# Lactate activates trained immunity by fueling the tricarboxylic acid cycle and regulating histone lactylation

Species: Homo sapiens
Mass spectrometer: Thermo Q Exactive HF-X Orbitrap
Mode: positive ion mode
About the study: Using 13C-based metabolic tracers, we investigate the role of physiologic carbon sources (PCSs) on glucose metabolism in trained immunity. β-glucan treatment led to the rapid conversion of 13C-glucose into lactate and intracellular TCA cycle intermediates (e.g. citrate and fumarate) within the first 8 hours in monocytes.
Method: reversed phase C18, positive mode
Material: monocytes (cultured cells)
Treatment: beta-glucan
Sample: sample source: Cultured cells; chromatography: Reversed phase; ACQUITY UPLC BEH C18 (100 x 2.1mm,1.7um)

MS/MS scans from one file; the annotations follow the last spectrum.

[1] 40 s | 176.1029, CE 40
70.065  100.0% "C4H8N+"; 113.071  80.0% "C5H9N2O+ (loss of CH5NO2)"; 114.055  14.6% "C5H8NO2+ (loss of CH6N2O)"; 115.087  15.0% "C5H11N2O+ (loss of CH3NO2)"; 116.071  10.6% "C5H10NO2+ (piece *CCCC(N)C(=O)O)"; 159.076  75.9% "C6H11N2O3+ (loss of NH3)"
[2] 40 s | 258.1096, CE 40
60.081  7.1% "C3H10N+"; 86.096  16.7% "C5H12N+"; 104.107  100.0% "C5H14NO+"; 125.000  21.5% "C2H6O4P+"; 138.022  10.8%; 180.032  16.3%; 184.073  13.3% "C5H15NO4P+ (loss of C3H6O2)"; 204.033  11.4%; 222.043  11.8%; 240.053  49.1%; 258.110  26.5% "precursor"
[3] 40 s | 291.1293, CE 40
70.065  92.9% "C4H8N+"; 88.039  17.9% "C3H6NO2+"; 113.071  4.3% "C5H9N2O+"; 115.087  9.6% "C5H11N2O+"; 116.071  38.7% "C5H10NO2+"; 133.097  13.4% "C5H13N2O2+"; 134.045  7.0% "C4H8NO4+"; 158.056  8.2% "C5H8N3O3+"; 158.092  9.7%; 159.076  13.1% "C6H11N2O3+"; 176.067  19.9% "C5H10N3O4+"; 228.097  7.0% "C9H14N3O4+ (loss of CH5NO2)"; 246.108  10.6% "C9H16N3O5+ (loss of CH3NO)"; 273.120  9.1% "C10H17N4O5+ (loss of H2O)"; 291.129  100.0% "precursor"
[4] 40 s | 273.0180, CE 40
97.028  4.7%; 98.984  4.3%; 148.004  100.0% "C2H7NNaO3S+"; 148.061  4.1%
[5] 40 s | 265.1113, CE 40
81.045  11.5% "C4H5N2+"; 104.107  6.1%; 122.071  100.0% "C6H8N3+"; 144.048  27.6% "C6H10NOS+"
[6] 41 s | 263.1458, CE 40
90.055  28.9% "C3H8NO2+"; 132.077  100.0% "C4H10N3O2+"
[7] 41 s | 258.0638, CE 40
56.050  5.4% "C3H6N+"; 60.081  7.6% "C3H10N+"; 70.065  5.6% "C4H8N+"; 84.044  7.4% "C4H6NO+"; 86.096  19.4% "C5H12N+"; 99.068  4.4%; 104.107  94.8% "C5H14NO+"; 108.011  6.1% "C2H6NO2S+"; 120.011  6.6% "C3H6NO2S+"; 122.060  4.9% "C7H8NO+"; 125.000  26.9%; 126.022  7.7% "C2H8NO3S+"; 138.022  24.6% "C3H8NO3S+"; 152.038  7.2% "C4H10NO3S+"; 168.033  8.9% "C4H10NO4S+ (loss of C3H6O3)"; 180.033  32.8% "C5H10NO4S+ (loss of C2H6O3)"; 184.074  15.4%; 204.033  26.9% "C7H10NO4S+ (loss of 3 H2O)"; 222.043  23.7% "C7H12NO5S+ (loss of 2 H2O)"; 240.053  100.0% "C7H14NO6S+ (loss of H2O)"; 258.065  5.3% "precursor"
[8] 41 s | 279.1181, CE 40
69.034  7.3% "C4H5O+"; 81.034  100.0% "C5H5O+"; 84.044  50.5% "C4H6NO+"; 85.028  17.7% "C4H5O2+"; 86.060  6.4% "C4H8NO+"; 90.055  8.9% "C3H8NO2+"; 96.045  9.5% "C5H6NO+"; 97.028  55.3% "C5H5O2+"; 98.984  9.6%; 102.055  7.2% "C4H8NO2+"; 106.065  5.5% "C7H8N+"; 109.029  7.1% "C6H5O2+"; 114.055  13.0% "C5H8NO2+"; 125.071  6.1% "C6H9N2O+"; 130.050  95.5% "C5H8NO3+"; 132.077  23.9%; 134.060  21.1% "C8H8NO+"; 136.048  59.9%; 136.076  12.1% "C8H10NO+"; 147.077  7.5% "C5H11N2O3+"; 152.071  9.2% "C8H10NO2+"; 154.059  54.2%; 162.055  28.7% "C9H8NO2+"; 162.112  27.4% "C7H16NO3+"; 164.071  18.3% "C9H10NO2+"; 179.082  29.6% "C9H11N2O2+"; 180.065  41.6% "C9H10NO3+ (loss of CH9NO4)"; 181.097  7.6% "C9H13N2O2+ (loss of CH6O5)"; 198.076  6.1% "C9H12NO4+ (loss of CH7NO3)"; 208.060  82.8% "C10H10NO4+ (loss of H9NO3)"; 225.087  59.3% "C10H13N2O4+ (loss of 3 H2O)"; 226.014  7.6%; 226.071  30.0% "C10H12NO5+ (loss of 2 H2O + NH3)"; 243.097  90.6% "C10H15N2O5+ (loss of 2 H2O)"; 261.108  15.1% "C10H17N2O6+ (loss of H2O)"; 279.118  10.4% "precursor"

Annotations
1 (176.1029): Neutral formula C6H13N3O3 ([M+H]+); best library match Citrulline, SMILES C(=O)(O)C(N)CCCNC(N)=O. Class: Carboxylic acids and derivatives.
2 (258.1096): Composition C8H21NO6P+; not identified further.
3 (291.1293): Formula C10H18N4O6, ion [M+H]+. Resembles Argininosuccinic acid (N=C(NCCCC(N)C(=O)O)NC(CC(=O)O)C(=O)O) but not peak for peak; possibly an isomer. Compound class: Organic acids and derivatives > Carboxylic acids and derivatives.
4 (273.0180): Composition C4H14N2NaO6S2+; not identified further. Another ion of the same compound would help confirm this.
5 (265.1113): Composition C12H17N4OS+; not identified further. Likely class: Diazines.
6 (263.1458): Composition C8H19N6O4+; not identified further. Likely class: Carboxylic acids and derivatives.
7 (258.0638): Likely formula C7H15NO7S ([M+H]+, ion C7H16NO7S+).
Structure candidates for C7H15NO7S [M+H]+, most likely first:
  O=CC(O)C(O)C(O)CNCCS(=O)(=O)O (in silico) 20%
  other 80%
8 (279.1181): Likely formula C10H18N2O7 ([M+H]+, ion C10H19N2O7+). Likely class: Carboxylic acids and derivatives.
